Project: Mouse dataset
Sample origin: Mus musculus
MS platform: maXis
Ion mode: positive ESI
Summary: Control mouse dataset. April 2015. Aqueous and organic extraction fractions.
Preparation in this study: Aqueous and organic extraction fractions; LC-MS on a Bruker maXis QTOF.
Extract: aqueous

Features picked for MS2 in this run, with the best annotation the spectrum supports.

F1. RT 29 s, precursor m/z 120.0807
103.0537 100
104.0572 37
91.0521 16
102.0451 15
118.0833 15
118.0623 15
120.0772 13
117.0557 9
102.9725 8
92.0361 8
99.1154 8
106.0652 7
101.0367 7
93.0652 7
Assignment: Ion formula C8H10N+; adduct and structure open. Confidence 0.99.
Peaks: 102.0451 C8H6+• | 103.0537 C8H7+ | 106.0652 C7H8N+

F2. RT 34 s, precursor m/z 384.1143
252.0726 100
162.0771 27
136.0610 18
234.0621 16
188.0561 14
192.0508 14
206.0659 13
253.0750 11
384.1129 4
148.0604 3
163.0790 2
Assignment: Level 2: S-N6-succinyladenosine | C14H17N5O8 | [M+H]+ | O=C(O)CC(Nc1ncnc2c1ncn2C1OC(CO)C(O)C1O)C(=O)O. Class: Nucleosides, nucleotides, and analogues / Purine nucleosides.
Peaks: 136.0610 C5H6N5+ protonated adenine | 162.0771 C7H8N5+ | 188.0561 C8H6N5O+ | 192.0508 C7H6N5O2+ | 384.1129 precursor

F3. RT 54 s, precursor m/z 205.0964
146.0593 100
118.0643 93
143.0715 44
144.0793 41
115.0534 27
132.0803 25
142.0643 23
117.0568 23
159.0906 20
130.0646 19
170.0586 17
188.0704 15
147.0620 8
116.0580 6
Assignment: Neutral formula C11H12N2O2 ([M+H]+); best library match Tryptophan, SMILES NC(Cc1c[nH]c2ccccc12)C(=O)O. Belongs to Indoles and derivatives.
Peaks: 115.0534 C9H7+ | 117.0568 C8H7N+• | 118.0643 C8H8N+ | 130.0646 C9H8N+ indolylmethyl (quinolinium) | 132.0803 C9H10N+ | 142.0643 C10H8N+ | 143.0715 C10H9N+• | 144.0793 C10H10N+ | 146.0593 C9H8NO+ | 159.0906 C10H11N2+ tryptophan immonium | 170.0586 C11H8NO+ | 188.0704 C11H10NO2+

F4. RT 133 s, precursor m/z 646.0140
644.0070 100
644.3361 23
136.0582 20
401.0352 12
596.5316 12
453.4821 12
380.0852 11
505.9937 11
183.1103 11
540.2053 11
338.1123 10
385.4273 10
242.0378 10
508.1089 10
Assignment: No annotation.

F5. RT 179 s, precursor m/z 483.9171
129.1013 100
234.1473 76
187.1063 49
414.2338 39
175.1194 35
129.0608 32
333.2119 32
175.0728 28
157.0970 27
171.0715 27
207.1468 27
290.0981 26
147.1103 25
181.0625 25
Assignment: No annotation.

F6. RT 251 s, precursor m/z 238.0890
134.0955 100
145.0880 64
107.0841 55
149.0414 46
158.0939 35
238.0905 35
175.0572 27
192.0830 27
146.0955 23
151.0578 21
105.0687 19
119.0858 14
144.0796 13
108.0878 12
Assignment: Likely formula C12H15NO2S ([M+H]+, ion C12H16NO2S+). Class: Carboxylic acids and derivatives. Confidence 0.97.
Structure candidates for C12H15NO2S [M+H]+, most likely first: 2-(3,4-dimethylphenyl)-1,3-thiazolidine-4-carboxylic acid, Cc1ccc(C2NC(C(=O)O)CS2)cc1C 16% | 2-(3,5-dimethylphenyl)-1,3-thiazolidine-4-carboxylic acid, Cc1cc(C)cc(C2NC(C(=O)O)CS2)c1 16% | other 68%
Peaks: 105.0687 C8H9+ | 107.0841 C8H11+ | 119.0858 C9H11+ | 134.0955 C9H12N+ | 144.0796 C10H10N+ | 145.0880 C10H11N+• | 146.0955 C10H12N+ | 149.0414 C9H9S+ | 151.0578 C9H11S+ | 175.0572 C11H11S+ | 192.0830 C11H14NS+ | 238.0905 precursor

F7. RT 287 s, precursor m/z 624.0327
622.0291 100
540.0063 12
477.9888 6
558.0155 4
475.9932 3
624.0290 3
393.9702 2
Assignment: No annotation.

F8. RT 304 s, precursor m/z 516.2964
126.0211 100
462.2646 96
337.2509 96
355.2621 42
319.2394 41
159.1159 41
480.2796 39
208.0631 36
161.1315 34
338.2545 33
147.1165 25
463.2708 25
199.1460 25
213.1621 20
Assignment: Likely formula C26H45NO7S ([M+H]+, ion C26H46NO7S+). Class: Steroids and steroid derivatives. Confidence 0.98.
Structure candidates for C26H45NO7S [M+H]+, most likely first: taurohyocholic acid, CC(CCC(=O)NCCS(=O)(=O)O)C1CCC2C3C(O)C(O)C4CC(O)CCC4(C)C3CCC12C 30% | CC(CCC(=O)NCCS(=O)(=O)O)C1CCC2C3(O)CCC4CC(O)CCC4(C)C3CC(O)C12C 5% | CC(CCC(=O)NCCS(=O)(=O)O)C1CCC2C3CC(O)C4CC(O)CCC4(C)C3CC(O)C12C 3% | other 62%
Peaks: 126.0211 C2H8NO3S+ | 147.1165 C11H15+ | 159.1159 C12H15+ | 161.1315 C12H17+ | 199.1460 C15H19+ | 208.0631 C7H14NO4S+ | 213.1621 C16H21+ | 319.2394 C24H31+ | 337.2509 C24H33O+ | 462.2646 C26H40NO4S+

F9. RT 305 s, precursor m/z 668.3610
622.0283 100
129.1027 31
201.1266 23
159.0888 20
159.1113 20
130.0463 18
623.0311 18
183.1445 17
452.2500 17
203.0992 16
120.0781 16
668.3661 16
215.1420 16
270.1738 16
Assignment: Unknown.

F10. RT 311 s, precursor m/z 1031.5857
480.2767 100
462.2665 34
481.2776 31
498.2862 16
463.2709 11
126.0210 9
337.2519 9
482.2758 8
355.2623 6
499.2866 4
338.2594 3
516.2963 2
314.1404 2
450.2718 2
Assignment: Ion formula C52H91N2O14S2+; adduct and structure open. Class: Steroids and steroid derivatives. Confidence 1.00.
Structure candidates for C26H45NO7S [2M+H]+, most likely first: taurohyocholic acid, CC(CCC(=O)NCCS(=O)(=O)O)C1CCC2C3C(O)C(O)C4CC(O)CCC4(C)C3CCC12C 30% | other 70%
Peaks: 126.0210 C2H8NO3S+

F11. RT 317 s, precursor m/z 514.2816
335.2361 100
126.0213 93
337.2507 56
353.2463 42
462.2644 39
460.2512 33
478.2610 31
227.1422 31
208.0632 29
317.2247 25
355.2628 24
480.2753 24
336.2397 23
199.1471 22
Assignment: Likely formula C26H43NO7S ([M+H]+, ion C26H44NO7S+). Class: Steroids and steroid derivatives. Confidence 0.77.
Structure candidates for C26H43NO7S [M+H]+, most likely first: 7-oxo-taurodeoxycholate, CC(CCC(=O)NCCS(=O)(=O)O)C1CCC2C3C(=O)CC4CC(O)CCC4(C)C3CC(O)C12C 11% | CC(CCC(=O)NCCS(=O)(=O)O)C1CCC2C3C(=O)C(O)C4CC(O)CCC4(C)C3CCC12C (in silico) 6% | other 83%
Peaks: 126.0213 C2H8NO3S+ | 199.1471 C15H19+ | 208.0632 C7H14NO4S+ | 227.1422 C16H19O+ | 317.2247 C24H29+ | 337.2507 C24H33O+ | 460.2512 C26H38NO4S+ | 478.2610 C26H40NO5S+

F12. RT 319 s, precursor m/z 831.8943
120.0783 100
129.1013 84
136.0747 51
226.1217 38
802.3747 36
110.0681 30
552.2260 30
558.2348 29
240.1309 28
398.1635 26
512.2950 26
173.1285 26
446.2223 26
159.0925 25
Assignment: No confident match or formula.

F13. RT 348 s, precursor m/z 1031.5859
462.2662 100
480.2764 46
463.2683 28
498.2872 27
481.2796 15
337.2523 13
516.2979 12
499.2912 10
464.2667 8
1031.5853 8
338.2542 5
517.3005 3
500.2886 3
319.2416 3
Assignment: Ion formula C52H91N2O14S2+; adduct and structure open. Class: Steroids and steroid derivatives. Confidence 1.00.
Structure candidates for C26H45NO7S [2M+H]+, most likely first: Taurocholic acid, CC(CCC(=O)NCCS(=O)(=O)O)C1CCC2C3C(O)CC4CC(O)CCC4(C)C3CC(O)C12C 30% | CC1CC(O)CC2CC(O)C3C(CC(O)C4(C)C(C(C)CCC(=O)NCCS(=O)(=O)O)CCC34)C12 3% | other 67%
Peaks: 464.2667 C22H42NO7S+ | 1031.5853 precursor

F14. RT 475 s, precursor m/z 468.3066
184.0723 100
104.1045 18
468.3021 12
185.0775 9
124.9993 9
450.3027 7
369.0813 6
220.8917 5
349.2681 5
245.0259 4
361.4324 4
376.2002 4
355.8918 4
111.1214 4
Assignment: Ion formula C22H47NO7P+; adduct and structure open. Confidence 0.98.
Peaks: 124.9993 C2H6O4P+ | 184.0723 C5H15NO4P+ | 468.3021 precursor

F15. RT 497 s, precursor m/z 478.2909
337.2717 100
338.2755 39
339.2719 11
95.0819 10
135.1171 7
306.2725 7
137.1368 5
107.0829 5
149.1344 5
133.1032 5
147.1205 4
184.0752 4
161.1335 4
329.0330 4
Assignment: Level 3: LPE 18:2 | C23H44NO7P | [M+H]+.
Peaks: 135.1171 C10H15+ | 337.2717 C21H37O3+

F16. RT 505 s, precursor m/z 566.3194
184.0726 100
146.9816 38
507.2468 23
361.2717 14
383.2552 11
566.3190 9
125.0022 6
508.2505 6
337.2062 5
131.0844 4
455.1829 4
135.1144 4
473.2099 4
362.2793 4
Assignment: Ion formula C28H50NNaO7P+; adduct and structure open. Class: Glycerophospholipids. Confidence 1.00.
Peaks: 131.0844 C10H11+ | 146.9816 C2H5NaO4P+ | 507.2468 C25H41NaO7P+ | 566.3190 precursor

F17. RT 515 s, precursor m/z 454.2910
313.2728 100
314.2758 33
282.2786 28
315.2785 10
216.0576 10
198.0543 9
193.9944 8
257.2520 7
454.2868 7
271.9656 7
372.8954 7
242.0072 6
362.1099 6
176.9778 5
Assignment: [M+H]+ of LPE 16:0, C21H44NO7P (rule-based lipid annotation).
Peaks: 282.2786 C18H36NO+ | 313.2728 C19H37O3+ | 454.2868 precursor

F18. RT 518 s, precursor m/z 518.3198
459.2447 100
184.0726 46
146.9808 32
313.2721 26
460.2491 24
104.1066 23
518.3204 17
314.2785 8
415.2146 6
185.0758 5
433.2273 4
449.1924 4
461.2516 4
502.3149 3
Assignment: Ion formula C24H50NNaO7P+; adduct and structure open. Class: Glycerophospholipids. Confidence 1.00.
Peaks: 104.1066 C5H14NO+ | 146.9808 C2H5NaO4P+ | 313.2721 C19H37O3+ | 459.2447 C21H41NaO7P+ | 518.3204 precursor

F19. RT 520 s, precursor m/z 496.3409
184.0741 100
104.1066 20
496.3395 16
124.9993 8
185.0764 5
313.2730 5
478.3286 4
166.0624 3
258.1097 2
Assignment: lysophosphatidylcholine; LPC 16:0; C24H50NO7P; [M+H]+.
Peaks: 104.1066 C5H14NO+ | 124.9993 C2H6O4P+ | 184.0741 C12H10NO+ | 313.2730 C19H37O3+ | 478.3286 C24H49NO6P+ | 496.3395 precursor

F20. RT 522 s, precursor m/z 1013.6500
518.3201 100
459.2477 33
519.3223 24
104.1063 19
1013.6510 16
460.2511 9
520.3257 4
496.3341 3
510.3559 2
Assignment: Ion formula C48H100N2NaO14P2+; adduct and structure open. Class: Glycerophospholipids. Confidence 0.99.
Peaks: 104.1063 C5H14NO+ | 1013.6510 precursor

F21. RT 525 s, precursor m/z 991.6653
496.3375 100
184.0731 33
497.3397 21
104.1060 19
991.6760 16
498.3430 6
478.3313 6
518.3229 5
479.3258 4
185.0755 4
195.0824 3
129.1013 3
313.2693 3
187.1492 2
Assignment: Ion formula C48H101N2O14P2+; adduct and structure open. Class: Glycerophospholipids. Confidence 0.98.
Peaks: 104.1060 C5H14NO+ | 184.0731 C5H15NO4P+ | 991.6760 precursor

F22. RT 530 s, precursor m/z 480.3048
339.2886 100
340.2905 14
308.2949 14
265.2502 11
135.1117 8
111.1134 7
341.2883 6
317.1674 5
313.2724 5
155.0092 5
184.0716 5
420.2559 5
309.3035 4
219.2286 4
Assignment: Lipid: LPE 18:1 (C23H46NO7P, [M+H]+).
Peaks: 155.0092 C3H8O5P+ | 265.2502 C18H33O+ | 308.2949 C20H38NO+ | 313.2724 C19H37O3+ | 339.2886 C21H39O3+

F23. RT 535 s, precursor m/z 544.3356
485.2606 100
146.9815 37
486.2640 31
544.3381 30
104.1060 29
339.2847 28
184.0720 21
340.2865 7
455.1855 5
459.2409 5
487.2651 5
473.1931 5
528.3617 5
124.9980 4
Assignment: Likely formula C26H52NO7P ([M+Na]+, ion C26H52NNaO7P+). Class: Glycerophospholipids. Confidence 0.96.
Peaks: 104.1060 C5H14NO+ | 146.9815 C2H5NaO4P+ | 339.2847 C19H40NaO3+ | 485.2606 C23H43NaO7P+ | 544.3381 precursor

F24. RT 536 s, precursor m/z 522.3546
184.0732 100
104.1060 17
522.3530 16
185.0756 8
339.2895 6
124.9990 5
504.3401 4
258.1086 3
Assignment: Level 3: LPC 18:1 | C26H52NO7P | [M+H]+.
Peaks: 104.1060 C5H14NO+ | 124.9990 C2H6O4P+ | 184.0732 C5H15NO4P+ | 522.3530 precursor

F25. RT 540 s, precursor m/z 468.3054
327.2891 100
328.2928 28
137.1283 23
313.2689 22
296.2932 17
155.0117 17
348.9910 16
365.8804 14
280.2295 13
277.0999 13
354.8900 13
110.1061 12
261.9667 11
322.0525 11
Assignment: lysophosphatidylethanolamine; LPE 17:0; C22H46NO7P; [M+H]+. The spectrum gives chain length, not branching or attachment site.
Peaks: 296.2932 C19H38NO+ | 327.2891 C20H39O3+

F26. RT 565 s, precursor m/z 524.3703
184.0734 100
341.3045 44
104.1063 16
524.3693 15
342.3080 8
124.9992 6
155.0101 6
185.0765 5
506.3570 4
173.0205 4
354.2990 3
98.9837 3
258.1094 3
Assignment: Level 3: LPC 18:0 | C26H54NO7P | [M+H]+. The spectrum gives chain length, not branching or attachment site.
Peaks: 104.1063 C5H14NO+ | 124.9992 C2H6O4P+ | 155.0101 C3H8O5P+ | 341.3045 C21H41O3+ | 506.3570 C26H53NO6P+ | 524.3693 precursor

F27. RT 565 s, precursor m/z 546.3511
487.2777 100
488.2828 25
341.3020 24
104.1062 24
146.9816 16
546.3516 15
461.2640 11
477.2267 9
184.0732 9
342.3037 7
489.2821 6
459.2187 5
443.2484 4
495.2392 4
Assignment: Level 3: C26H54NO7P | [M+Na]+ | LPC 18:0 or isomer. Branching and the place of the chain on the backbone are not determined. (lysophosphatidylcholine).
Peaks: 104.1062 C5H14NO+ | 146.9816 C2H5NaO4P+ | 341.3020 C21H41O3+ | 443.2484 C21H41NaO6P+ | 487.2777 C23H45NaO7P+ | 546.3516 precursor

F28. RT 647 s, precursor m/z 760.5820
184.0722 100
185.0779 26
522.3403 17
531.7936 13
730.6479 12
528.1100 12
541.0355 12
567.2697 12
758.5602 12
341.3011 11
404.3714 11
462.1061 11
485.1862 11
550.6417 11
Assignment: Lipid: PC 34:1 (C42H82NO8P, [M+H]+).
Peaks: 184.0722 C5H15NO4P+ | 341.3011 C21H41O3+ | 404.3714 C23H50NO4+

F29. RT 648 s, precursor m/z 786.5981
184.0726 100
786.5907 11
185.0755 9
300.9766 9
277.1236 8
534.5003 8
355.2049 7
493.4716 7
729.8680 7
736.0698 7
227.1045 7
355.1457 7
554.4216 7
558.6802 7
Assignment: Fragments are those of a phosphatidylcholine. Mass fits PC 36:2, C44H84NO8P, as [M+H]+.
Peaks: 184.0726 C5H15NO4P+ | 355.2049 C26H27O+ | 534.5003 C31H69NO3P+ | 786.5907 precursor

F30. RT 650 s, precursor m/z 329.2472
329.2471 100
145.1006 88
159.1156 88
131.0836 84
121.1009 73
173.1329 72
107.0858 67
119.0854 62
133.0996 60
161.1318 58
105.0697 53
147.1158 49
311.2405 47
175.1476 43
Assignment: Ion formula C22H33O2+; adduct and structure open. Confidence 1.00.
Peaks: 105.0697 C8H9+ | 107.0858 C8H11+ | 119.0854 C9H11+ | 121.1009 C9H13+ | 133.0996 C10H13+ | 145.1006 C11H13+ | 147.1158 C11H15+ | 159.1156 C12H15+ | 161.1318 C12H17+ | 175.1476 C13H19+ | 329.2471 precursor

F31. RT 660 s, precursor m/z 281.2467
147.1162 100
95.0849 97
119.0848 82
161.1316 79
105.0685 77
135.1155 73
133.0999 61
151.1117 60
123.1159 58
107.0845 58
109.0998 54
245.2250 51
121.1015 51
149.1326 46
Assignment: Ion formula C18H33O2+; adduct and structure open. Confidence 1.00.
Peaks: 95.0849 C7H11+ | 105.0685 C8H9+ | 107.0845 C8H11+ | 109.0998 C8H13+ | 119.0848 C9H11+ | 121.1015 C9H13+ | 123.1159 C9H15+ | 133.0999 C10H13+ | 135.1155 C10H15+ | 147.1162 C11H15+ | 149.1326 C11H17+ | 151.1117 C10H15O+ | 245.2250 C18H29+

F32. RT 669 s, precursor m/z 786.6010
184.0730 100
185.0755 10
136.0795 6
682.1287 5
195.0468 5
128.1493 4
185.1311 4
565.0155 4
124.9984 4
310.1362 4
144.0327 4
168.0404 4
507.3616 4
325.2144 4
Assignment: phosphatidylcholine; PC 36:2; C44H84NO8P; [M+H]+.
Peaks: 124.9984 C2H6O4P+ | 168.0404 C4H11NO4P+ | 184.0730 C5H15NO4P+ | 185.1311 C14H17+

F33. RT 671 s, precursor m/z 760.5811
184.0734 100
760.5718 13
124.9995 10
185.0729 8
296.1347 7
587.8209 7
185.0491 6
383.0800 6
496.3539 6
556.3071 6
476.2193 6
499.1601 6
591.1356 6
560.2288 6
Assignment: Lipid: PC 34:1 (C42H82NO8P, [M+H]+).
Peaks: 124.9995 C2H6O4P+ | 760.5718 precursor
